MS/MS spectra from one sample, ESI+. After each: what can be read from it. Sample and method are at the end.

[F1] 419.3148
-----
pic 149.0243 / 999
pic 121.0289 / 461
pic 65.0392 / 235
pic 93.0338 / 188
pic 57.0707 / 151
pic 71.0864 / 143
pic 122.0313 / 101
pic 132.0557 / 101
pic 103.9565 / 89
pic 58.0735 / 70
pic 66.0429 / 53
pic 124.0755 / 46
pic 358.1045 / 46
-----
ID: Level 2: Diisononyl phthalate | C26H42O4 | [M+H]+ | CC(C)CCCCCCOC(=O)c1ccccc1C(=O)OCCCCCCC(C)C Regioisomers cannot be ruled out by MS2. Belongs to Benzenoids / Benzene and substituted derivatives. RT 1098 s.
Fragment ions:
  57.0707 C4H9+
  65.0392 C5H5+
  71.0864 C5H11+
  93.0338 C6H5O+
  121.0289 C7H5O2+
  149.0243 C8H5O3+

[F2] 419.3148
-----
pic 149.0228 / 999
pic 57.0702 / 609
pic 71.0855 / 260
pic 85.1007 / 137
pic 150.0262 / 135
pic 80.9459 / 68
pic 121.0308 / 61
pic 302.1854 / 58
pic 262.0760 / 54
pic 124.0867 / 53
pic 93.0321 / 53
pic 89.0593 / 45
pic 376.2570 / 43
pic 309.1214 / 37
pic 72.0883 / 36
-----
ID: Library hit: Diisononyl phthalate; C26H42O4; [M+H]+; CC(C)CCCCCCOC(=O)c1ccccc1C(=O)OCCCCCCC(C)C. Isomers are not excluded. (Benzenoids > Benzene and substituted derivatives). RT 1112 s.
Fragment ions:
  57.0702 C4H9+
  71.0855 C5H11+
  85.1007 C6H13+
  149.0228 C8H5O3+

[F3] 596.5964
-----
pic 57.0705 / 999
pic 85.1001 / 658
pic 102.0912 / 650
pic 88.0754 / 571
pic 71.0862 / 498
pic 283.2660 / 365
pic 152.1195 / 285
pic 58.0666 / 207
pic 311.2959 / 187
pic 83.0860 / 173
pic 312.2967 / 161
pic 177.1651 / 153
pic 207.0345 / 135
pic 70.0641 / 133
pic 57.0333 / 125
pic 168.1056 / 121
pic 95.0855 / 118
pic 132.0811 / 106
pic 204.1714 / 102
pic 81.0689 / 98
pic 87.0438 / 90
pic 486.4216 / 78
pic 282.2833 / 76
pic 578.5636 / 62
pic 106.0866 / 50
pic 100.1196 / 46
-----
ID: Composition C38H78NO3+; not identified further. Estimated probability 0.99. RT 1037 s.
Fragment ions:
  57.0333 C3H5O+
  57.0705 C4H9+
  71.0862 C5H11+
  83.0860 C6H11+
  87.0438 C4H7O2+
  95.0855 C7H11+
  177.1651 C13H21+
  311.2959 C20H39O2+

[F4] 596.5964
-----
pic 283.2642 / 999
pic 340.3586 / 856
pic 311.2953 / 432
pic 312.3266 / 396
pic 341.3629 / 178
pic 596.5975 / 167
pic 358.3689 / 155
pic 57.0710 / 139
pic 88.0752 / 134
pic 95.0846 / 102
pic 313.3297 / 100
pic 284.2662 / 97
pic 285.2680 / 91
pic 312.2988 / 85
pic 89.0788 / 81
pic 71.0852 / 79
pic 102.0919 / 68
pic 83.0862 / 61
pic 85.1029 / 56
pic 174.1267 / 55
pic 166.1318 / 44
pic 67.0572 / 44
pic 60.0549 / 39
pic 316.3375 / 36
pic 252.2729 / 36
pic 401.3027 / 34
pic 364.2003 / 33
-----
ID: Composition C38H78NO3+; not identified further. Likely class: Fatty Acyls. Estimated probability 1.00. RT 1023 s.
Fragment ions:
  71.0852 C5H11+
  83.0862 C6H11+
  283.2642 C18H35O2+
  311.2953 C20H39O2+
  312.3266 C20H42NO+
  340.3586 C22H46NO+
  358.3689 C22H48NO2+
  596.5975 precursor

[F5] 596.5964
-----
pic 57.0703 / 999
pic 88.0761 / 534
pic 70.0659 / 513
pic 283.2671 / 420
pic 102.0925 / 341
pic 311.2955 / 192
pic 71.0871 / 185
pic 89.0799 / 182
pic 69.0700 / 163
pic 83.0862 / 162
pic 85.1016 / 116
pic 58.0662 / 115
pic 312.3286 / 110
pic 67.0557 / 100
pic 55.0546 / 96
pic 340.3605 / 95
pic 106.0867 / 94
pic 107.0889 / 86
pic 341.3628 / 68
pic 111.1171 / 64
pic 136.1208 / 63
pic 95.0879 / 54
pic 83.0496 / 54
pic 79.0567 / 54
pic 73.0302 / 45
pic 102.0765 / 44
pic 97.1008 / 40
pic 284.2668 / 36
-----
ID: Composition C38H78NO3+; not identified further. Estimated probability 0.99. RT 1019 s.
Fragment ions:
  55.0546 C4H7+
  57.0703 C4H9+
  69.0700 C5H9+
  83.0496 C5H7O+
  83.0862 C6H11+
  85.1016 C6H13+
  111.1171 C8H15+
  311.2955 C20H39O2+

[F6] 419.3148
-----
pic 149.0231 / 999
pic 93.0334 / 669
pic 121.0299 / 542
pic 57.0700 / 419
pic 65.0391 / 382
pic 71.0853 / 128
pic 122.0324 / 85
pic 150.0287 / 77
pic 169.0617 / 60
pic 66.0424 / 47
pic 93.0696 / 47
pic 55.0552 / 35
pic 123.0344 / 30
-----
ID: [M+H]+ of Diisononyl phthalate (C26H42O4); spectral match. CC(C)CCCCCCOC(=O)c1ccccc1C(=O)OCCCCCCC(C)C Stereochemistry is not determined. Class: Benzene and substituted derivatives. RT 1078 s.
Fragment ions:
  57.0700 C4H9+
  65.0391 C5H5+
  71.0853 C5H11+
  93.0334 C6H5O+
  149.0231 C8H5O3+

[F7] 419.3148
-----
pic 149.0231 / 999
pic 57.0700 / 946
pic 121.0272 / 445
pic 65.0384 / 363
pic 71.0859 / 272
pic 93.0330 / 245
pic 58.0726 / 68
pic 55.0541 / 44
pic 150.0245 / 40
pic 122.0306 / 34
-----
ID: Diisononyl phthalate, C26H42O4, [M+H]+, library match (level 2). SMILES CC(C)CCCCCCOC(=O)c1ccccc1C(=O)OCCCCCCC(C)C Isomers are not excluded. Class: Benzenoids / Benzene and substituted derivatives. RT 1026 s.
Fragment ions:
  57.0700 C4H9+
  65.0384 C5H5+
  71.0859 C5H11+
  93.0330 C6H5O+
  149.0231 C8H5O3+

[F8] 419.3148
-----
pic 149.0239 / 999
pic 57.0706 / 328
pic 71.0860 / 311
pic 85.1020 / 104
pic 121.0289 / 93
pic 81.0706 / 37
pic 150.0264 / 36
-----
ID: [M+H]+, C26H42O4, CC(C)CCCCCCOC(=O)c1ccccc1C(=O)OCCCCCCC(C)C, Diisononyl phthalate [level 2] A positional isomer or stereoisomer could give the same spectrum. Class: Benzene and substituted derivatives. RT 1071 s.
Fragment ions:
  57.0706 C4H9+
  71.0860 C5H11+
  85.1020 C6H13+
  121.0289 C7H5O2+
  149.0239 C8H5O3+

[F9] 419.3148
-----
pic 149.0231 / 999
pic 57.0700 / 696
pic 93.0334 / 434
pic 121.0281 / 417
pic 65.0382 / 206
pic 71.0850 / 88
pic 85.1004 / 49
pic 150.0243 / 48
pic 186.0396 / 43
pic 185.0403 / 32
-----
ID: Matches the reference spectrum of Diisononyl phthalate. Formula C26H42O4, ion [M+H]+, structure CC(C)CCCCCCOC(=O)c1ccccc1C(=O)OCCCCCCC(C)C. No standard was run, so an isomer is possible. Compound class: Benzenoids / Benzene and substituted derivatives. RT 1068 s.
Fragment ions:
  57.0700 C4H9+
  65.0382 C5H5+
  71.0850 C5H11+
  93.0334 C6H5O+
  121.0281 C7H5O2+
  149.0231 C8H5O3+

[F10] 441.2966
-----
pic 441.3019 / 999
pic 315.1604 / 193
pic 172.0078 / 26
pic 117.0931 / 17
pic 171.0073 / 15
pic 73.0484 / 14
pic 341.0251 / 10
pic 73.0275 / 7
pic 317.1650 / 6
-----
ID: No annotation. RT 1031 s.

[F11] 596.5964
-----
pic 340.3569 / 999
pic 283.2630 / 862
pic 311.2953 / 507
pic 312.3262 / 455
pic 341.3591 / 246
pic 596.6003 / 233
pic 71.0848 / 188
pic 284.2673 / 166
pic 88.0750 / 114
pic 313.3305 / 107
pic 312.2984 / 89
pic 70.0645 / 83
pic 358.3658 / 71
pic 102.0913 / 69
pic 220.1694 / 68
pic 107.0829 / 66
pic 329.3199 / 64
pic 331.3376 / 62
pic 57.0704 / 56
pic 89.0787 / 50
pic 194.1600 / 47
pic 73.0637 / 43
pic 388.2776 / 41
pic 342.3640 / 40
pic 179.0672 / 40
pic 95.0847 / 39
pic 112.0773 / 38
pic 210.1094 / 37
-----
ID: Composition C38H78NO3+; not identified further. Likely class: Fatty Acyls. Estimated probability 1.00. RT 1024 s.
Fragment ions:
  57.0704 C4H9+
  71.0848 C5H11+
  283.2630 C18H35O2+
  311.2953 C20H39O2+
  312.3262 C20H42NO+
  340.3569 C22H46NO+
  596.6003 precursor

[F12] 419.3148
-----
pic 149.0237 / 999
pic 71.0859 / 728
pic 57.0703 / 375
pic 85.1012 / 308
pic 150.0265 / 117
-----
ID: Formula only (level 4): C26H42O4, [M+H]+. RT 1050 s.
Fragment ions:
  57.0703 C4H9+
  71.0859 C5H11+
  85.1012 C6H13+
  149.0237 C8H5O3+

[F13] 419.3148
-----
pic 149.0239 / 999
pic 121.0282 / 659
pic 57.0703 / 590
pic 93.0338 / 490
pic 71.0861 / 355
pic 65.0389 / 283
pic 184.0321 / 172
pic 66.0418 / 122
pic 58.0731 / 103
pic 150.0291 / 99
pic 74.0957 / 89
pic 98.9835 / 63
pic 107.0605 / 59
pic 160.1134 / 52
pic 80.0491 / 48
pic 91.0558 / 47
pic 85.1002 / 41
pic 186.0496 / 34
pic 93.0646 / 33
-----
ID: [M+H]+ of Diisononyl phthalate (C26H42O4); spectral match. CC(C)CCCCCCOC(=O)c1ccccc1C(=O)OCCCCCCC(C)C No standard was run, so an isomer is possible. (Benzenoids / Benzene and substituted derivatives). RT 1093 s.
Fragment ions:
  57.0703 C4H9+
  65.0389 C5H5+
  71.0861 C5H11+
  93.0338 C6H5O+
  121.0282 C7H5O2+
  149.0239 C8H5O3+

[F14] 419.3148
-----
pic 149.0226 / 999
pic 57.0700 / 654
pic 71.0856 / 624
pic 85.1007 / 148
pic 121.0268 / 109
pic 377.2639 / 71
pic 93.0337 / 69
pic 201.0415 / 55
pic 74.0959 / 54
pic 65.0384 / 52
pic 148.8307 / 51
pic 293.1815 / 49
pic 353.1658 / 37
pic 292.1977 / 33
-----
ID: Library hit: Diisononyl phthalate; C26H42O4; [M+H]+; CC(C)CCCCCCOC(=O)c1ccccc1C(=O)OCCCCCCC(C)C. Isomers are not excluded. (Benzene and substituted derivatives). RT 1135 s.
Fragment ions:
  57.0700 C4H9+
  71.0856 C5H11+
  85.1007 C6H13+
  93.0337 C6H5O+

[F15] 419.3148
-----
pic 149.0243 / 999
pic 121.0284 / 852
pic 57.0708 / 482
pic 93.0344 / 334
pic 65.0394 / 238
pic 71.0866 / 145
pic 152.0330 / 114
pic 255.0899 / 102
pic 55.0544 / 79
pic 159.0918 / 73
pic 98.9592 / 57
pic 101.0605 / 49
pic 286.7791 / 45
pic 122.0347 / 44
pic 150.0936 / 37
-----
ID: Putatively Diisononyl phthalate (C26H42O4, [M+H]+): CC(C)CCCCCCOC(=O)c1ccccc1C(=O)OCCCCCCC(C)C Stereochemistry is not determined. (Benzenoids > Benzene and substituted derivatives). RT 1091 s.
Fragment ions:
  57.0708 C4H9+
  65.0394 C5H5+
  71.0866 C5H11+
  93.0344 C6H5O+
  121.0284 C7H5O2+
  149.0243 C8H5O3+

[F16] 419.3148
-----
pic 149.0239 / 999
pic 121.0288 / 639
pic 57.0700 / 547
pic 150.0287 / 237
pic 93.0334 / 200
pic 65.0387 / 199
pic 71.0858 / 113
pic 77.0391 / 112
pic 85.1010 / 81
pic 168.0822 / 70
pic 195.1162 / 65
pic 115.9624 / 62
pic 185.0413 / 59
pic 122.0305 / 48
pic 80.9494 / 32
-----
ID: [M+H]+ of Diisononyl phthalate (C26H42O4); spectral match. O=C(OCCCCCCC(C)C)c1ccccc1C(=O)OCCCCCCC(C)C Regioisomers cannot be ruled out by MS2. (Benzene and substituted derivatives). RT 1105 s.
Fragment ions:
  57.0700 C4H9+
  65.0387 C5H5+
  71.0858 C5H11+
  93.0334 C6H5O+
  121.0288 C7H5O2+
  149.0239 C8H5O3+

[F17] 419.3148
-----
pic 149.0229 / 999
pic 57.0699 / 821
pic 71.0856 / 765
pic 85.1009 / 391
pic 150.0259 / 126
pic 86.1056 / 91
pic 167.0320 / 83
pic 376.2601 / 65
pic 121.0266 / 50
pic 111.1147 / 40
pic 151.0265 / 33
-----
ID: Level 2: Diisononyl phthalate | C26H42O4 | [M+H]+ | CC(C)CCCCCCOC(=O)c1ccccc1C(=O)OCCCCCCC(C)C The isomer Maxacalcitol (C=C1C(=CC=C2CCCC3(C)C2CCC3C(C)OCCC(C)(C)O)CC(O)CC1O) fits about as well. Compound class: Benzenoids > Benzene and substituted derivatives. RT 1085 s.
Fragment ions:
  57.0699 C4H9+
  71.0856 C5H11+
  85.1009 C6H13+
  149.0229 C8H5O3+

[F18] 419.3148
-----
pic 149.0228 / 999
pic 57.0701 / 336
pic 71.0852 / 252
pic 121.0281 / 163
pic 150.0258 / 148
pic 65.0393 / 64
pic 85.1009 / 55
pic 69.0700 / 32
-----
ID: Level 2: Diisononyl phthalate | C26H42O4 | [M+H]+ | CC(C)CCCCCCOC(=O)c1ccccc1C(=O)OCCCCCCC(C)C No standard was run, so an isomer is possible. (Benzenoids / Benzene and substituted derivatives). RT 1080 s.
Fragment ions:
  57.0701 C4H9+
  65.0393 C5H5+
  71.0852 C5H11+
  121.0281 C7H5O2+
  149.0228 C8H5O3+

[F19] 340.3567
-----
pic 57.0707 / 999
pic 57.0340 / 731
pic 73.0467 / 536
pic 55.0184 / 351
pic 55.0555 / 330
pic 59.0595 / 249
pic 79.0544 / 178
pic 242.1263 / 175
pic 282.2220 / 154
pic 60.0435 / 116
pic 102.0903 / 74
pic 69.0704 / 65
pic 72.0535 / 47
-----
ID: Composition C22H46NO+; not identified further. Estimated probability 0.94. RT 1046 s.
Fragment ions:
  55.0184 C3H3O+
  57.0340 C3H5O+
  57.0707 C4H9+
  69.0704 C5H9+
  79.0544 C6H7+

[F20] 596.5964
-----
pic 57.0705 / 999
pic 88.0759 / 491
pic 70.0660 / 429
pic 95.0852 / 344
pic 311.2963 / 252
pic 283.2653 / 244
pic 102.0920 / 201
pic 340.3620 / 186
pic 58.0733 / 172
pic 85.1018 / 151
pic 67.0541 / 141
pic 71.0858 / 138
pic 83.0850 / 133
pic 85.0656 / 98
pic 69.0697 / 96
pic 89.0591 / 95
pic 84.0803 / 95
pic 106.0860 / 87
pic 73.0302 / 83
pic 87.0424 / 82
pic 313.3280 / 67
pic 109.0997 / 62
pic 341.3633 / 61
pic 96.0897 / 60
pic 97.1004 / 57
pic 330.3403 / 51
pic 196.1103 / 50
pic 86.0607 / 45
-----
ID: Composition C38H78NO3+; not identified further. Estimated probability 0.99. RT 1023 s.
Fragment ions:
  57.0705 C4H9+
  67.0541 C5H7+
  69.0697 C5H9+
  71.0858 C5H11+
  83.0850 C6H11+
  85.0656 C5H9O+
  85.1018 C6H13+
  95.0852 C7H11+
  97.1004 C7H13+
  311.2963 C20H39O2+

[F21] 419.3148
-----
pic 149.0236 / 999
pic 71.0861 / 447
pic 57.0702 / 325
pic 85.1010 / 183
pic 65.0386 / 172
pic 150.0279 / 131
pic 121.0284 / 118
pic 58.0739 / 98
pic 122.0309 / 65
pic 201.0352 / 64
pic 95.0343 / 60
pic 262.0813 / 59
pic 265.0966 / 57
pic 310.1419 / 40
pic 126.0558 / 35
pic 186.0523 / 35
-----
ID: Tentative: Diisononyl phthalate (C26H42O4, [M+H]+), CC(C)CCCCCCOC(=O)c1ccccc1C(=O)OCCCCCCC(C)C, or a close isomer. Belongs to Benzene and substituted derivatives. RT 1115 s.
Fragment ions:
  57.0702 C4H9+
  65.0386 C5H5+
  71.0861 C5H11+
  85.1010 C6H13+
  121.0284 C7H5O2+
  149.0236 C8H5O3+

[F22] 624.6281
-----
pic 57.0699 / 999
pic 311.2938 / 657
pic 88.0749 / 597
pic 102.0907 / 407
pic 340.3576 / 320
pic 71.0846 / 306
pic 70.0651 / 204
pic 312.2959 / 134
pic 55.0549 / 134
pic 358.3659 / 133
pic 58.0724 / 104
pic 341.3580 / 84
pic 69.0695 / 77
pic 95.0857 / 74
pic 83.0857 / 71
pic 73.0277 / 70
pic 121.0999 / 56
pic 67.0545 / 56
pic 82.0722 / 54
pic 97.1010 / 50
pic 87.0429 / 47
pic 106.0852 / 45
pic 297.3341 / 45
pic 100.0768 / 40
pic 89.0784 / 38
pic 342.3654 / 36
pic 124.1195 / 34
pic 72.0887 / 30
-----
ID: Composition C40H82NO3+; not identified further. Likely class: Fatty Acyls. Estimated probability 0.99. RT 1129 s.
Ranked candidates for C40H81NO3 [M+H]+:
  2-[2-hydroxyethyl(octadecyl)amino]ethyl octadecanoate, CCCCCCCCCCCCCCCCCCN(CCO)CCOC(=O)CCCCCCCCCCCCCCCCC 48%
  something else 52%
Fragment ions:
  55.0549 C4H7+
  57.0699 C4H9+
  67.0545 C5H7+
  69.0695 C5H9+
  70.0651 C4H8N+
  73.0277 C3H5O2+
  83.0857 C6H11+
  88.0749 C4H10NO+
  95.0857 C7H11+
  97.1010 C7H13+
  102.0907 C5H12NO+
  311.2938 C20H39O2+
  340.3576 C22H46NO+

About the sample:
Organism or sample type: Tolypocladium inflatum
Instrument: 6545 Q-TOF LC/MS
Preparation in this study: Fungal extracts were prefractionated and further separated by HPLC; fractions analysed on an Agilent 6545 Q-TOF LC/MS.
Study: Dataset Creation from GNPS Molcular Networking
Tags: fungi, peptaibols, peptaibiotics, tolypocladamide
